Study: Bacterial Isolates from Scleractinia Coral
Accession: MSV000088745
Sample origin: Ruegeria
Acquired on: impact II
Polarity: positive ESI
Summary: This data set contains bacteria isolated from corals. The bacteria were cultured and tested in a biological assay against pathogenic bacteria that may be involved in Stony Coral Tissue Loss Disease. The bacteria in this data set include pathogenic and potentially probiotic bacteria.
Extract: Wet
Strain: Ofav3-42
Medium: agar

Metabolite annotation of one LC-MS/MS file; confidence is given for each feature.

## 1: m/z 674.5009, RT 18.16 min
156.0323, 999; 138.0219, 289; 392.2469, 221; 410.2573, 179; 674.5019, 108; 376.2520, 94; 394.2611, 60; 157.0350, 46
No confident match or formula.

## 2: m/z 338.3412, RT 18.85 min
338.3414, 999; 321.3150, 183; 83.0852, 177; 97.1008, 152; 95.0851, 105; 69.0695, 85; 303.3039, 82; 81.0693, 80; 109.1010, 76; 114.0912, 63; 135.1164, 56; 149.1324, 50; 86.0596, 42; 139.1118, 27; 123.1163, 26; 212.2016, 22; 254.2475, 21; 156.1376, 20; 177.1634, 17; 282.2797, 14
Main product ions: 321.3150 C22H41O+, 303.3039 C22H39+, 97.1008 C7H13+, 95.0851 C7H11+, 83.0852 C6H11+, 69.0695 C5H9+. Composition C22H44NO+; not identified further. Likely class: Fatty Acyls. Possibly formed in the source.

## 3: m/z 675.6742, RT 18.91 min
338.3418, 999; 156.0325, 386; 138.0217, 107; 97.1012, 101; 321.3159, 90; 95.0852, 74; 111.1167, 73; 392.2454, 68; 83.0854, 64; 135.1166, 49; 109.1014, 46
Fragments: 338.3418 C22H44NO+, 321.3159 C22H41O+, 97.1012 C7H13+, 95.0852 C7H11+. Composition C44H87N2O2+; not identified further. Likely class: Fatty Acyls.

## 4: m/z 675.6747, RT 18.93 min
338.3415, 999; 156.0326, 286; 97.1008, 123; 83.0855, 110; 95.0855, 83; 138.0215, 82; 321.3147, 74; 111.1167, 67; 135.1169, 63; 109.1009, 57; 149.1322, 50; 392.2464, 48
Fragments: 338.3415 C22H44NO+, 97.1008 C7H13+, 95.0855 C7H11+, 83.0855 C6H11+. Composition C44H87N2O2+; not identified further. Likely class: Fatty Acyls.

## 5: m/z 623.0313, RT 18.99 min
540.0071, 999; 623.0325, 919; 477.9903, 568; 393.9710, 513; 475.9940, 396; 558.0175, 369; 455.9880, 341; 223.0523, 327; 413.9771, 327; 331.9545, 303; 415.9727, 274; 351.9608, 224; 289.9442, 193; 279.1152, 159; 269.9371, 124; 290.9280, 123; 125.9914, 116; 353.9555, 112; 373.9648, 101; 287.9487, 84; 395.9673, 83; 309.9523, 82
Unassigned.

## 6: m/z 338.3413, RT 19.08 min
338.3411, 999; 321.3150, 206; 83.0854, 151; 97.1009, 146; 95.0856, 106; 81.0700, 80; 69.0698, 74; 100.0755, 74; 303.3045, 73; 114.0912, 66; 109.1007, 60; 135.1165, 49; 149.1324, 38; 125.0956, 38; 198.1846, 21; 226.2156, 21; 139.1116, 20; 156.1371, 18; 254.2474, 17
Fragment formulas: 321.3150 C22H41O+, 83.0854 C6H11+. [M+H]+ of C22H43NO. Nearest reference: FA 22:1 amide; the fit is partial. (fatty acid amide)

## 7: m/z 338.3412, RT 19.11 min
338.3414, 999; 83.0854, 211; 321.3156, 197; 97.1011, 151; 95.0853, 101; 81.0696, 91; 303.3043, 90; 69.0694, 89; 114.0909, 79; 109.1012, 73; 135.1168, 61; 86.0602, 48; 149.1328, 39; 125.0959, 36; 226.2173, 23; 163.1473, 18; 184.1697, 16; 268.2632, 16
C22H43NO, [M+H]+: FA 22:1 amide or an isomer (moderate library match). (fatty acid amide)

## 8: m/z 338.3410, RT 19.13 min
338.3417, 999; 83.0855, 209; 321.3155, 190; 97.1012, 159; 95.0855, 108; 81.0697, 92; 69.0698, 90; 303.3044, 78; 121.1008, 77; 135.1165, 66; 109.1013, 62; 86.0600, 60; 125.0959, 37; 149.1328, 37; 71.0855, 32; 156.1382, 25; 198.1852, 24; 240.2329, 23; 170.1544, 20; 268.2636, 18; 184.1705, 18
Main product ions: 321.3155 C22H41O+, 97.1012 C7H13+, 95.0855 C7H11+, 83.0855 C6H11+, 81.0697 C6H9+, 69.0698 C5H9+. [M+H]+ of C22H43NO. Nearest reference: FA 22:1 amide; the fit is partial. (fatty acid amide)

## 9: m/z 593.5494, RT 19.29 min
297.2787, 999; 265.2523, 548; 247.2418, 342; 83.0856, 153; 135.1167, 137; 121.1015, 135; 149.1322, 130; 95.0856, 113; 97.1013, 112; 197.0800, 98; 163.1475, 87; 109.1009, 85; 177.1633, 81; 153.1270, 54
Fragment formulas: 297.2787 C19H37O2+, 265.2523 C18H33O+, 247.2418 C18H31+, 135.1167 C10H15+, 121.1015 C9H13+, 83.0856 C6H11+. Composition C38H73O4+; not identified further. Likely class: Fatty Acyls.

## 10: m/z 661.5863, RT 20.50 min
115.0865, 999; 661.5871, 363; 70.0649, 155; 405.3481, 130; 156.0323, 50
Composition C41H77N2O4+; not identified further. Another ion of the same compound would help confirm this.

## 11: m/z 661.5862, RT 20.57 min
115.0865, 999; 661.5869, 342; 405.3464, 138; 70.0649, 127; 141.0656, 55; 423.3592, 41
Composition C41H77N2O4+; not identified further. Another ion of the same compound would help confirm this.

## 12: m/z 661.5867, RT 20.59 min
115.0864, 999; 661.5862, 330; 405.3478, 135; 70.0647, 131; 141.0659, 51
Composition C41H77N2O4+; not identified further. Another ion of the same compound would help confirm this.

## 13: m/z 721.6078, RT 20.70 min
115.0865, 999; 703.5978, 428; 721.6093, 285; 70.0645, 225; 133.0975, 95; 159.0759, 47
Peaks explained: 703.5978 C43H79N2O5+, 133.0975 C5H13N2O2+, 115.0865 C5H11N2O+, 70.0645 C4H8N+. Ion C43H81N2O6+, likely [M+H]+ of C43H80N2O6; structure open.

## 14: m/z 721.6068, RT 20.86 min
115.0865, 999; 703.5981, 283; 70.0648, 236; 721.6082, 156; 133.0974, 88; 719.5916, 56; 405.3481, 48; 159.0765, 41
Fragments: 703.5981 C43H79N2O5+, 115.0865 C5H11N2O+, 70.0648 C4H8N+. Ion C43H81N2O6+, likely [M+H]+ of C43H80N2O6; structure open.

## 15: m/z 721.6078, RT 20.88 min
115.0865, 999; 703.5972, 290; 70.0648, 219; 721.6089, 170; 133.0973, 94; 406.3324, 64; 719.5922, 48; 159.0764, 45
Assigned ions: 703.5972 C43H79N2O5+, 133.0973 C5H13N2O2+, 115.0865 C5H11N2O+, 70.0648 C4H8N+. Ion C43H81N2O6+, likely [M+H]+ of C43H80N2O6; structure open.

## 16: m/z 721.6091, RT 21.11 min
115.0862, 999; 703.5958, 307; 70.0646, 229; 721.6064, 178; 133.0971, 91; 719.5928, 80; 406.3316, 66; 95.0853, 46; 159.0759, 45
Main product ions: 703.5958 C43H79N2O5+, 115.0862 C5H11N2O+, 70.0646 C4H8N+. Ion C43H81N2O6+, likely [M+H]+ of C43H80N2O6; structure open.

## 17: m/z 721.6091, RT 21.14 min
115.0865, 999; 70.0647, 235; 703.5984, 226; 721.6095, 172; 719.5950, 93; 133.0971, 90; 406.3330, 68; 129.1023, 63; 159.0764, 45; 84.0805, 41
Main product ions: 703.5984 C43H79N2O5+, 115.0865 C5H11N2O+, 70.0647 C4H8N+. Ion C43H81N2O6+, likely [M+H]+ of C43H80N2O6; structure open.

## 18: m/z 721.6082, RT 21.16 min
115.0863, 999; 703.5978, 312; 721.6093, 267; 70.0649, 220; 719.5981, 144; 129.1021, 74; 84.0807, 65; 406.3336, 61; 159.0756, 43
Main product ions: 703.5978 C43H79N2O5+, 406.3336 C25H44NO3+, 129.1021 C6H13N2O+, 115.0863 C5H11N2O+, 84.0807 C5H10N+, 70.0649 C4H8N+. Ion C43H81N2O6+, likely [M+H]+ of C43H80N2O6; structure open.

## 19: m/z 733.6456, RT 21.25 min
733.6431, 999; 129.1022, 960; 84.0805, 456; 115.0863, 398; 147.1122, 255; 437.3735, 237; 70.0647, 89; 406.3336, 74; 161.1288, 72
Ion C45H85N2O5+, likely [M+H]+ of C45H84N2O5; structure open. Likely class: Carboxylic acids and derivatives.
Candidates for C45H84N2O5 [M+H]+, with the chance of each: CCCCCCCCCC=CCCCCCCCC(=O)OC(C=CCCCCCCCCC)CCCCCCCCC(=O)NC(CCCN)C(=O)O: 0.30 | CCCCCCCC=CCCCC(CCCCCCCC(=O)NC(CCCN)C(=O)O)OC(=O)CCCCCCCC=CCCCCCCCCC (in silico): 0.06 | CCCCCCC=CCC=CCCCCCCCCCC(=O)OC(CCCCCCCCCC)CCCCCCCC(=O)NC(CCCN)C(=O)O: 0.03 | CCCCCC=CCC=CCCCCCCCC(=O)OC(CCCCCCCCCCCCC)CCCCCCCC(=O)NC(CCCN)C(=O)O: 0.03 | none of these: 0.58

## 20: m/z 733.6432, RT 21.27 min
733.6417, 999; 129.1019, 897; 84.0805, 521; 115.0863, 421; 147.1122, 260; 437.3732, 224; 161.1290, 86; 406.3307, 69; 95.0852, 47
Peaks explained: 147.1122 C6H15N2O2+, 129.1019 C6H13N2O+, 115.0863 C5H11N2O+, 84.0805 C5H10N+. Ion C45H85N2O5+, likely [M+H]+ of C45H84N2O5; structure open. Likely class: Carboxylic acids and derivatives.
Candidates for C45H84N2O5 [M+H]+, with the chance of each: CCCCCCCCCC=CCCCCCCCC(=O)OC(C=CCCCCCCCCC)CCCCCCCCC(=O)NC(CCCN)C(=O)O: 0.30 | CCCCCCCC=CCCCC(CCCCCCCC(=O)NC(CCCN)C(=O)O)OC(=O)CCCCCCCC=CCCCCCCCCC (in silico): 0.06 | CCCCCCC=CCC=CCCCCCCCCCC(=O)OC(CCCCCCCCCC)CCCCCCCC(=O)NC(CCCN)C(=O)O: 0.03 | CCCCCC=CCC=CCCCCCCCC(=O)OC(CCCCCCCCCCCCC)CCCCCCCC(=O)NC(CCCN)C(=O)O: 0.03 | none of these: 0.58

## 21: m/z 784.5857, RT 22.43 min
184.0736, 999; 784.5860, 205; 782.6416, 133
Ion C44H83NO8P+, likely [M+H]+ of C44H82NO8P; structure open. Likely class: Glycerophospholipids.

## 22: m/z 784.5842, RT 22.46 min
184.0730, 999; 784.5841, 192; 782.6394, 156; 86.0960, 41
Main product ions: 184.0730 C5H15NO4P+, 86.0960 C5H12N+. Ion C44H83NO8P+, likely [M+H]+ of C44H82NO8P; structure open. Likely class: Glycerophospholipids.

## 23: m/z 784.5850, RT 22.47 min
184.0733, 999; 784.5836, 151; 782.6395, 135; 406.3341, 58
Ion C44H83NO8P+, likely [M+H]+ of C44H82NO8P; structure open. Likely class: Glycerophospholipids.

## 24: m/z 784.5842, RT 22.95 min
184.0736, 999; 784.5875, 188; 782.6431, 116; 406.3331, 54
Fragment formulas: 406.3331 C25H44NO3+, 184.0736 C5H15NO4P+. Ion C44H83NO8P+, likely [M+H]+ of C44H82NO8P; structure open. Likely class: Glycerophospholipids.

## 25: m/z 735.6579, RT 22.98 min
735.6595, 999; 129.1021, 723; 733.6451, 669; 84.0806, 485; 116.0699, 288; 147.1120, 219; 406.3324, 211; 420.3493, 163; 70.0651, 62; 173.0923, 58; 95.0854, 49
Ion C45H87N2O5+, likely [M+H]+ of C45H86N2O5; structure open.
Candidates for C45H86N2O5 [M+H]+, with the chance of each: CCCCCCCCCC=CC(CCCCCCCCC(=O)NC(CCCN)C(=O)O)OC(=O)CCCCCCCCCCCCCCCCCC: 0.15 | none of these: 0.85
